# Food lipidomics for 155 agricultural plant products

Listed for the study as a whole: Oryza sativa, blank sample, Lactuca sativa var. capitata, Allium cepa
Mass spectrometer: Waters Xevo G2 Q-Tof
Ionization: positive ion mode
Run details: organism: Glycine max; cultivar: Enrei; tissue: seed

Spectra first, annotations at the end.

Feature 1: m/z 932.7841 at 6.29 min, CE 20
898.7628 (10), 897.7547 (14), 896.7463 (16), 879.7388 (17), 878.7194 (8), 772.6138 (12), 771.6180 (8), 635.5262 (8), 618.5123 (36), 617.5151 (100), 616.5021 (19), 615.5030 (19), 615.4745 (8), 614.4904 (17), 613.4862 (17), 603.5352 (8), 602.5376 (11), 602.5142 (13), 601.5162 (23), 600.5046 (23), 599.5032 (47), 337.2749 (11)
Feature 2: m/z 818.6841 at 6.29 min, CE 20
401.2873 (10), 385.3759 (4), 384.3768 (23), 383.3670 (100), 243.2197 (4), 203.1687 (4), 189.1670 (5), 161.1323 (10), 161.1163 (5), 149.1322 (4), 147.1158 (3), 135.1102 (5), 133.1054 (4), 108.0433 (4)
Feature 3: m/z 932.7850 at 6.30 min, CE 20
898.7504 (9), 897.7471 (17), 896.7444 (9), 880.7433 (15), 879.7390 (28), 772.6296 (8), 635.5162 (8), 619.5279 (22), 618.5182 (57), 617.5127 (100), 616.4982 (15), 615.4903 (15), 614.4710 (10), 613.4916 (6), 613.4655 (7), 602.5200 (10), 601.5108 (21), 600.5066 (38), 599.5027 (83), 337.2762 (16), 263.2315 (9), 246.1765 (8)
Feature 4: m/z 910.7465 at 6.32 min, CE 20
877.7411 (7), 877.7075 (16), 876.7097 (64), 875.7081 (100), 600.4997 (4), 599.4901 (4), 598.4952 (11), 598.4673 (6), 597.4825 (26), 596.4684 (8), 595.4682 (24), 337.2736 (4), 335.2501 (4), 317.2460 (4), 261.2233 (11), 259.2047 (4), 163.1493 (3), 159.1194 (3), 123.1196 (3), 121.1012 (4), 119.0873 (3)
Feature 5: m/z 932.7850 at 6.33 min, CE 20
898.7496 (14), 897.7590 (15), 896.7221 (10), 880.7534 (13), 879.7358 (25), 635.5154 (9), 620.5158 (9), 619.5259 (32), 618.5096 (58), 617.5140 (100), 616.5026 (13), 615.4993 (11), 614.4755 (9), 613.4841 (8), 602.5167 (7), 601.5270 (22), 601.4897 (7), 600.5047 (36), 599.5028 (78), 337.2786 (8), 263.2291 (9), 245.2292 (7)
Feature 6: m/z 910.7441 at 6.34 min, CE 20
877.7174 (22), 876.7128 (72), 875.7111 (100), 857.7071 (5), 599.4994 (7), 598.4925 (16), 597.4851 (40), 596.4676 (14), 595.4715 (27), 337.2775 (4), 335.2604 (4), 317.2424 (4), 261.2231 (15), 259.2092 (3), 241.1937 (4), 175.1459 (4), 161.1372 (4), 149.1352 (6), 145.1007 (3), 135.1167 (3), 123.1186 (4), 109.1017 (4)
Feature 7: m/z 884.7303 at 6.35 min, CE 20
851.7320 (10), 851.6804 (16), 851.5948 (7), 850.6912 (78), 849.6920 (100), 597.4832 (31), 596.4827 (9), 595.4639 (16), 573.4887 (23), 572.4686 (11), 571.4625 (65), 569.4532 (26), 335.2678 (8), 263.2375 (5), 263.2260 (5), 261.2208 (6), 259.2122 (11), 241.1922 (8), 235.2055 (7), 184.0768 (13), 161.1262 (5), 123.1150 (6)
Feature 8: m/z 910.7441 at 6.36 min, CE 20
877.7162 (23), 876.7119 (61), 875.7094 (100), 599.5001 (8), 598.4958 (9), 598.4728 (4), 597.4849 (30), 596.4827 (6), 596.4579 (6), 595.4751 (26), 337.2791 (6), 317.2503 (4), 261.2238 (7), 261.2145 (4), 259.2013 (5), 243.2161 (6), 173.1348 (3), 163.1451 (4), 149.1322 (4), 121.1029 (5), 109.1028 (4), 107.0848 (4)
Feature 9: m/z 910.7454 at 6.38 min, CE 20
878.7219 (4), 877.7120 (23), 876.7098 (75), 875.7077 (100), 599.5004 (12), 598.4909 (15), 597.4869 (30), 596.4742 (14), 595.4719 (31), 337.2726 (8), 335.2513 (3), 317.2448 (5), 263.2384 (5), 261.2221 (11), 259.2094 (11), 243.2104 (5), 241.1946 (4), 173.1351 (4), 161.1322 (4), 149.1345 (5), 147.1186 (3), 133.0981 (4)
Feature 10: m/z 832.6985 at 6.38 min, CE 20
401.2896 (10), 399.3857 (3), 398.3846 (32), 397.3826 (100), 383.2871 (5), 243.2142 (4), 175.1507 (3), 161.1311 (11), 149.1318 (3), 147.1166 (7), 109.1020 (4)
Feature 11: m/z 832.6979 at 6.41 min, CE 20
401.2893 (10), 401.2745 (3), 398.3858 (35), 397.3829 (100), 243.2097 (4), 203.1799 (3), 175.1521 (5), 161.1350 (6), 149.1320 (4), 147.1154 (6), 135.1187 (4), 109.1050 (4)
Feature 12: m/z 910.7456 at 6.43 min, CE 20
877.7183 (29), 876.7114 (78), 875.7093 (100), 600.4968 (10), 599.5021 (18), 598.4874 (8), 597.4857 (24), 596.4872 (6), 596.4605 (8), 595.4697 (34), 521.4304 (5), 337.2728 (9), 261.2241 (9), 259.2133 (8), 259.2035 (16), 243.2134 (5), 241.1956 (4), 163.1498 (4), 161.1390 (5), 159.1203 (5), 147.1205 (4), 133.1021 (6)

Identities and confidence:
1 (932.7841): The ion is C57H106NO8+.
Assigned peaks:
897.7547: C57H101O7+ (loss of H2O + NH3)
896.7463: C57H100O7+•
879.7388: C57H99O6+ (loss of 2 H2O + NH3)
635.5262: C39H71O6+
618.5123: C38H68NO5+
617.5151: C39H69O5+
614.4904: C39H66O5+•
603.5352: C39H71O4+
602.5376: C35H72NO6+
602.5142: C38H68NO4+
601.5162: C39H69O4+
599.5032: C39H67O4+
337.2749: C21H37O3+
2 (818.6841): Tentative: Glucopyranoside, (3beta,24R)-ergost-5-en-3-yl, 6-hexadecanoate (C50H88O7, [M+NH4]+), CCCCCCCCCCCCCCCC(=O)OCC1OC(OC2CCC3(C)C(=CCC4C3CCC3(C)C(C(C)CCC(C)C(C)C)CCC43)C2)C(O)C(O)C1O, or a close isomer. Chain, branch and double-bond positions are not determined.
Assigned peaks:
401.2873: C22H41O6+
383.3670: C28H47+
161.1323: C12H17+
149.1322: C11H17+
3 (932.7850): Ion C57H106NO8+, likely [M+NH4]+ of C57H102O8; structure open. Confidence 0.91.
Assigned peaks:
898.7504: C56H100NO7+ (loss of CH6O)
880.7433: C56H98NO6+ (loss of CH8O2)
879.7390: C57H99O6+ (loss of 2 H2O + NH3)
619.5279: C39H71O5+
618.5182: C39H70O5+•
617.5127: C39H69O5+
613.4655: C35H65O8+
599.5027: C39H67O4+
337.2762: C24H35N+•
4 (910.7465): The ion is C57H100NO7+. Class: Glycerolipids. Confidence 0.99.
Assigned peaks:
876.7097: C56H94NO6+ (loss of CH6O)
875.7081: C57H95O6+ (loss of H2O + NH3)
598.4952: C39H66O4+•
598.4673: C34H64NO7+
596.4684: C38H62NO4+
317.2460: C21H33O2+
259.2047: C18H27O+
121.1012: C9H13+
5 (932.7850): The ion is C57H106NO8+.
Assigned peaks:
898.7496: C56H100NO7+ (loss of CH6O)
897.7590: C57H101O7+ (loss of H2O + NH3)
880.7534: C57H100O6+•
619.5259: C39H71O5+
618.5096: C38H68NO5+
617.5140: C39H69O5+
616.5026: C39H68O5+•
615.4993: C39H67O5+
602.5167: C38H68NO4+
599.5028: C39H67O4+
6 (910.7441): The ion is C57H100NO7+. Class: Glycerolipids.
Assigned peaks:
876.7128: C56H94NO6+ (loss of CH6O)
875.7111: C57H95O6+ (loss of H2O + NH3)
857.7071: C57H93O5+ (loss of 2 H2O + NH3)
598.4925: C39H66O4+•
597.4851: C39H65O4+
596.4676: C38H62NO4+
595.4715: C39H63O4+
109.1017: C8H13+
7 (884.7303): Tentative composition C55H98NO7+. Confidence 0.52.
Assigned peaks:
850.6912: C54H92NO6+ (loss of CH6O)
849.6920: C55H93O6+ (loss of H2O + NH3)
573.4887: C37H65O4+
571.4625: C36H61NO4+•
569.4532: C37H61O4+
263.2375: C18H31O+
261.2208: C18H29O+
235.2055: C16H27O+
184.0768: C12H10NO+
8 (910.7441): The ion is C57H100NO7+. Class: Glycerolipids.
Assigned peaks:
876.7119: C56H94NO6+ (loss of CH6O)
875.7094: C57H95O6+ (loss of H2O + NH3)
599.5001: C39H67O4+
597.4849: C39H65O4+
595.4751: C39H63O4+
149.1322: C11H17+
107.0848: C8H11+
9 (910.7454): The ion is C57H100NO7+. Class: Glycerolipids. Confidence 0.99.
Assigned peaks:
878.7219: C56H96NO6+ (loss of CH4O)
876.7098: C56H94NO6+ (loss of CH6O)
875.7077: C57H95O6+ (loss of H2O + NH3)
599.5004: C39H67O4+
597.4869: C39H65O4+
595.4719: C39H63O4+
337.2726: C21H37O3+
263.2384: C18H31O+
261.2221: C18H29O+
243.2104: C18H27+
10 (832.6985): [M+NH4]+, C51H90O7, CCCCCCCCCCCCCCCC(=O)OCC1OC(OC2CCC3(C)C(=CCC4C3CCC3(C)C(C(C)CCC(CC)C(C)C)CCC43)C2)C(O)C(O)C1O, Sitoindoside I [level 2] Chain isomers are possible.
Assigned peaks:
401.2896: C22H41O6+
397.3826: C29H49+
149.1318: C11H17+
147.1166: C11H15+
109.1020: C8H13+
11 (832.6979): Neutral formula C51H90O7 ([M+NH4]+); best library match Sitoindoside I, SMILES CCCCCCCCCCCCCCCC(=O)OCC1OC(OC2CCC3(C)C(=CCC4C3CCC3(C)C(C(C)CCC(CC)C(C)C)CCC43)C2)C(O)C(O)C1O. Chain, branch and double-bond positions are not determined.
Assigned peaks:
401.2893: C22H41O6+
397.3829: C29H49+
243.2097: C18H27+
203.1799: C15H23+
149.1320: C11H17+
12 (910.7456): The ion is C57H100NO7+. Confidence 0.99.
Assigned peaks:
877.7183: C56H95NO6+•
876.7114: C56H94NO6+ (loss of CH6O)
875.7093: C57H95O6+ (loss of H2O + NH3)
600.4968: C38H66NO4+
599.5021: C39H67O4+
597.4857: C39H65O4+
596.4872: C35H66NO6+
595.4697: C39H63O4+
337.2728: C21H37O3+
241.1956: C18H25+
133.1021: C10H13+
